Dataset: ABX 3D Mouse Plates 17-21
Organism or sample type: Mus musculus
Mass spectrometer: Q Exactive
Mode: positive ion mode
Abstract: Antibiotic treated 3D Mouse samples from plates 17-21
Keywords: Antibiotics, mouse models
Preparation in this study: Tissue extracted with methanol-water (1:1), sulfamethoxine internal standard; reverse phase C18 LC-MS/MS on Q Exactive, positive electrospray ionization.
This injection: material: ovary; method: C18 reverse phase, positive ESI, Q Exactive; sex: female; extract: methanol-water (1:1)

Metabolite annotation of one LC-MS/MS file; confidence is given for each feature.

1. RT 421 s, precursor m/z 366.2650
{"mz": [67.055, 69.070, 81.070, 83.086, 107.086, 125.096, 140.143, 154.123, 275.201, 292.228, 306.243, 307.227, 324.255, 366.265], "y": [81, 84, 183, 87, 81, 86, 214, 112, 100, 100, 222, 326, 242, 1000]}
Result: Ion formula C21H36NO4+; adduct and structure open. Estimated probability 0.99.
Peak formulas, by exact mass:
67.055 = C5H7+
69.070 = C5H9+
81.070 = C6H9+
83.086 = C6H11+
107.086 = C8H11+
125.096 = C8H13O+
140.143 = C9H18N+
154.123 = C9H16NO+
275.201 = C18H27O2+ loss of C3H9NO2
292.228 = C18H30NO2+ loss of C3H6O2
306.243 = C19H32NO2+ loss of C2H4O2
307.227 = C19H31O3+ loss of C2H5NO
324.255 = C19H34NO3+ loss of C2H2O
366.265 = C21H36NO4+ precursor

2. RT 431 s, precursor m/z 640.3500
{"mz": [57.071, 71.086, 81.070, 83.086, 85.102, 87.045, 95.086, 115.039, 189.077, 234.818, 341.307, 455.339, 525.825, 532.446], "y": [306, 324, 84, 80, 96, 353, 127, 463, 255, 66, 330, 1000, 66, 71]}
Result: Ion formula C29H55NO12P+; adduct and structure open. Estimated probability 0.97.
Peak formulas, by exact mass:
57.071 = C4H9+
71.086 = C5H11+
81.070 = C6H9+
83.086 = C6H11+
85.102 = C6H13+
87.045 = C4H7O2+
95.086 = C7H11+
115.039 = C5H7O3+
189.077 = C8H13O5+
341.307 = C21H41O3+
455.339 = C26H47O6+ loss of C3H8NO6P

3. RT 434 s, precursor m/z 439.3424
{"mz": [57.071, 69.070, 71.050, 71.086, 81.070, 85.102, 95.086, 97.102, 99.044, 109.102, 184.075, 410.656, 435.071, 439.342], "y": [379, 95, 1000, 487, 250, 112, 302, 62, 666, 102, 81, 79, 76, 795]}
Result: Ion formula C26H47O5+; adduct and structure open. Possibly formed in the source. Estimated probability 0.97.
Peak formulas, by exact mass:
57.071 = C4H9+
69.070 = C5H9+
71.050 = C4H7O+
71.086 = C5H11+
81.070 = C6H9+
85.102 = C6H13+
95.086 = C7H11+
97.102 = C7H13+
99.044 = C5H7O2+
109.102 = C8H13+
439.342 = C26H47O5+ precursor

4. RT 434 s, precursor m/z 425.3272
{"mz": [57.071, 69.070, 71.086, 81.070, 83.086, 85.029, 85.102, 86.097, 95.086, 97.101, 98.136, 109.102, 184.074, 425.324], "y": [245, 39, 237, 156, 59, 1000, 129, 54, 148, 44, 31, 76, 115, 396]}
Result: Ion formula probably C25H45O5+. Estimated probability 0.64.
Peak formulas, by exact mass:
57.071 = C4H9+
71.086 = C5H11+
81.070 = C6H9+
83.086 = C6H11+
85.029 = C4H5O2+
85.102 = C6H13+
95.086 = C7H11+
97.101 = C7H13+
109.102 = C8H13+
184.074 = C9H12O4+•
425.324 = C25H45O5+ precursor

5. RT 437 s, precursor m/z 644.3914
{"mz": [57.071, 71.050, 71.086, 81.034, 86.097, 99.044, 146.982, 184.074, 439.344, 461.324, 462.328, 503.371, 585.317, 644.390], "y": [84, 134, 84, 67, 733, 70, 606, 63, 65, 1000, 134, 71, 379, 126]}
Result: Ion formula C31H60NNaO9P+; adduct and structure open. Likely class: Glycerophospholipids. Estimated probability 1.00.
Peak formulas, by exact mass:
57.071 = C4H9+
71.050 = C4H7O+
71.086 = C5H11+
81.034 = C5H5O+
86.097 = C5H12N+
99.044 = C5H7O2+
146.982 = C2H5NaO4P+
439.344 = C26H47O5+
461.324 = C26H46NaO5+ loss of C5H14NO4P
503.371 = C29H52NaO5+ loss of C2H8NO4P
585.317 = C28H51NaO9P+ loss of C3H9N
644.390 = C31H60NNaO9P+ precursor

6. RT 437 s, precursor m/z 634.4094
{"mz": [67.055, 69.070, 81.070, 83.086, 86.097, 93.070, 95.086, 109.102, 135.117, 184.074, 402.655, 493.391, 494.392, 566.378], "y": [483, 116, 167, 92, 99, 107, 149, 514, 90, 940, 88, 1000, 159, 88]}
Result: Ion formula C32H61NO9P+; adduct and structure open. Likely class: Glycerophospholipids. Estimated probability 0.96.
Peak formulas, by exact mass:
67.055 = C5H7+
69.070 = C5H9+
81.070 = C6H9+
83.086 = C6H11+
86.097 = C5H12N+
93.070 = C7H9+
95.086 = C7H11+
109.102 = C8H13+
135.117 = C10H15+
184.074 = C5H15NO4P+
493.391 = C30H53O5+ loss of C2H8NO4P

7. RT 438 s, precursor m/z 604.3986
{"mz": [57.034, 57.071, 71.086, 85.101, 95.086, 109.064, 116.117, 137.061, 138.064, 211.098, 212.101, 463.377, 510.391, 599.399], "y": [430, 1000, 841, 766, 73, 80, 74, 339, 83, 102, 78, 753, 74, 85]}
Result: Level 3: PE 26:2 | C31H58NO8P | [M+H]+.
Peak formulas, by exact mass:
57.034 = C3H5O+
57.071 = C4H9+
71.086 = C5H11+
85.101 = C6H13+
95.086 = C7H11+
137.061 = C8H9O2+

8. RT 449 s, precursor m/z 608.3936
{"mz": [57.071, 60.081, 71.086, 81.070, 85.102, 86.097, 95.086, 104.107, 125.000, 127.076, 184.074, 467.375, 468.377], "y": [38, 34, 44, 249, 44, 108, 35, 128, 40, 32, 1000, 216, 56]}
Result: Ion formula C30H59NO9P+; adduct and structure open. Estimated probability 0.97.
Peak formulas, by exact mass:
71.086 = C5H11+
81.070 = C6H9+
85.102 = C6H13+
86.097 = C5H12N+
104.107 = C5H14NO+
125.000 = C2H6O4P+
184.074 = C5H15NO4P+
467.375 = C28H51O5+ loss of C2H8NO4P

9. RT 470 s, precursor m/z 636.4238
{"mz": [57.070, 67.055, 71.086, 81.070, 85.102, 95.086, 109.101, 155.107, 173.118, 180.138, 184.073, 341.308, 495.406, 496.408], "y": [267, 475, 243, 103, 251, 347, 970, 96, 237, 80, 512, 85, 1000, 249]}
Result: Ion formula C32H63NO9P+; adduct and structure open. Likely class: Glycerophospholipids. Estimated probability 0.98.
Peak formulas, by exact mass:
57.070 = C4H9+
67.055 = C5H7+
71.086 = C5H11+
81.070 = C6H9+
85.102 = C6H13+
95.086 = C7H11+
109.101 = C8H13+
155.107 = C9H15O2+
173.118 = C9H17O3+
180.138 = C11H18NO+
184.073 = C5H15NO4P+
495.406 = C30H55O5+ loss of C2H8NO4P

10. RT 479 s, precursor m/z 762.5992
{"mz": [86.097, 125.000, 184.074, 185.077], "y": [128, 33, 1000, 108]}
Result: Level 3: PC 34:0 | C42H84NO8P | [M+H]+.
Peak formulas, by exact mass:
86.097 = C5H12N+
184.074 = C5H15NO4P+

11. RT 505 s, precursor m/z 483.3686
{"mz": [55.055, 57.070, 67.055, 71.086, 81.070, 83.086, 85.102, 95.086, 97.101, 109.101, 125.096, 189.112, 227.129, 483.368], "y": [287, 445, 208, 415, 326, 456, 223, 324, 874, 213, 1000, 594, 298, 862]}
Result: Ion C28H51O6+; neutral C28H50O6, RDBE 4; structure open.
Peak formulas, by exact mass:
55.055 = C4H7+
57.070 = C4H9+
67.055 = C5H7+
71.086 = C5H11+
81.070 = C6H9+
83.086 = C6H11+
85.102 = C6H13+
95.086 = C7H11+
97.101 = C7H13+
109.101 = C8H13+
125.096 = C8H13O+
189.112 = C9H17O4+
227.129 = C12H19O4+
483.368 = C28H51O6+ precursor

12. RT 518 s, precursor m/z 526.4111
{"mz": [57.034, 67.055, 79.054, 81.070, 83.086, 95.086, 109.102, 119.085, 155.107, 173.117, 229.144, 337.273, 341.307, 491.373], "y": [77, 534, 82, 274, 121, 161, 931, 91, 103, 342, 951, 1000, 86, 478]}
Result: Ion formula C30H56NO6+; adduct and structure open. Likely class: Glycerolipids. Estimated probability 1.00.
Peak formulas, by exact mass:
57.034 = C3H5O+
67.055 = C5H7+
79.054 = C6H7+
81.070 = C6H9+
83.086 = C6H11+
95.086 = C7H11+
109.102 = C8H13+
119.085 = C9H11+
155.107 = C9H15O2+
173.117 = C9H17O3+
229.144 = C12H21O4+
337.273 = C21H37O3+ loss of C9H19NO3
341.307 = C21H41O3+ loss of C9H15NO3
491.373 = C30H51O5+ loss of H2O + NH3

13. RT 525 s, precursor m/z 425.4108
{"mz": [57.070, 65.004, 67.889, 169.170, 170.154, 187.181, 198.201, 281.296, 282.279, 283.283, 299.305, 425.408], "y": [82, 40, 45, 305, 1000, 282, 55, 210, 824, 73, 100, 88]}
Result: Ion C26H53N2O2+, likely [M+H]+ of C26H52N2O2; structure open. Estimated probability 0.99.
Peak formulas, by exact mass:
57.070 = C4H9+
169.170 = C10H21N2+
170.154 = C10H20NO+
187.181 = C10H23N2O+
281.296 = C18H37N2+ loss of C8H16O2
282.279 = C18H36NO+ loss of C8H17NO
299.305 = C18H39N2O+ loss of C8H14O
425.408 = C26H53N2O2+ precursor
Chance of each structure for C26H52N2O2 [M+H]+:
0.20 CCCCCCCCCCCCCCCC(=O)NCCNC(=O)CCCCCCC (in silico)
0.80 other

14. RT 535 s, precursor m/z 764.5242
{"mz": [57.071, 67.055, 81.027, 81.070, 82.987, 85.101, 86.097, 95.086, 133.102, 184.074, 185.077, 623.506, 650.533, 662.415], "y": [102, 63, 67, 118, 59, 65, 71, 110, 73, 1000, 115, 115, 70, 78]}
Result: Ion formula C43H75NO8P+; adduct and structure open. Likely class: Glycerophospholipids. Estimated probability 0.99.
Peak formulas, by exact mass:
57.071 = C4H9+
67.055 = C5H7+
81.070 = C6H9+
85.101 = C6H13+
86.097 = C5H12N+
95.086 = C7H11+
133.102 = C10H13+
184.074 = C5H15NO4P+
623.506 = C41H67O4+ loss of C2H8NO4P

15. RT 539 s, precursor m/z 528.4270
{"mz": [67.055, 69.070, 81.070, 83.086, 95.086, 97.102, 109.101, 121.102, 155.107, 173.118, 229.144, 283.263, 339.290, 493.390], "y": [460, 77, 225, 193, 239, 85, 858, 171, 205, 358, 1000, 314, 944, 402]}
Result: Ion formula C30H58NO6+; adduct and structure open. Likely class: Glycerolipids. Estimated probability 1.00.
Peak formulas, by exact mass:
67.055 = C5H7+
69.070 = C5H9+
81.070 = C6H9+
83.086 = C6H11+
95.086 = C7H11+
97.102 = C7H13+
109.101 = C8H13+
121.102 = C9H13+
155.107 = C9H15O2+
173.118 = C9H17O3+
229.144 = C12H21O4+
283.263 = C18H35O2+
339.290 = C21H39O3+ loss of C9H19NO3
493.390 = C30H53O5+ loss of H2O + NH3

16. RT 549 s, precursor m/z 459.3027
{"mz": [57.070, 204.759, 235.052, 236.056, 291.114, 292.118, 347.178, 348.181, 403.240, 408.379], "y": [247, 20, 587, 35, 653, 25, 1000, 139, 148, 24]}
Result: Ion C28H44O3P+, likely [M+H]+ of C28H43O3P; structure open. Likely class: Benzene and substituted derivatives. Estimated probability 0.91.
Peak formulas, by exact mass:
57.070 = C4H9+
235.052 = C12H12O3P+
291.114 = C16H20O3P+ loss of C12H24
347.178 = C20H28O3P+ loss of C8H16
403.240 = C24H36O3P+ loss of C4H8
Chance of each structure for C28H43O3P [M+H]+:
0.49 bis(2,4-ditert-butylphenyl) hydrogen phosphite, CC(C)(C)c1ccc(OP(O)Oc2ccc(C(C)(C)C)cc2C(C)(C)C)c(C(C)(C)C)c1
0.03 bis(3,5-ditert-butylphenyl) hydrogen phosphite, CC(C)(C)c1cc(OP(O)Oc2cc(C(C)(C)C)cc(C(C)(C)C)c2)cc(C(C)(C)C)c1
0.03 bis(3,4-ditert-butylphenyl) hydrogen phosphite, CC(C)(C)c1ccc(OP(O)Oc2ccc(C(C)(C)C)c(C(C)(C)C)c2)cc1C(C)(C)C
0.45 other
